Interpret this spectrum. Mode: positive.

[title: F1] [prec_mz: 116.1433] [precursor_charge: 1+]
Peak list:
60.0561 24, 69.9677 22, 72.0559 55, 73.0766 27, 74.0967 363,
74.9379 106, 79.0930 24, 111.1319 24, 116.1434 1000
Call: C7H18N+; most likely C7H17N as [M+H]+. No structure assigned. Class: Organonitrogen compounds. tR 4.9 min.
Possible structures for C7H17N [M+H]+ (probability): Heptylamine, CCCCCCCN (8%); methanidyl(dipropyl)azanium, [CH2-][NH+](CCC)CCC (4%); N-methyl-N-propan-2-ylpropan-2-amine, CC(C)N(C)C(C)C (3%); not listed (85%)
Peak formulas, by exact mass: m/z 116.1434 precursor; m/z 74.0967 C4H12N+ (loss of C3H6)

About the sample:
MS platform: Q Exactive
Study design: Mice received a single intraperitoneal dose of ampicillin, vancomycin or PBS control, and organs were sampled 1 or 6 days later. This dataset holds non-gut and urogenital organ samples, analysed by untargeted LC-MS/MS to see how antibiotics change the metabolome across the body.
Sample metadata: run type: blank
Project: ABX 3D Mouse Plates 22-28
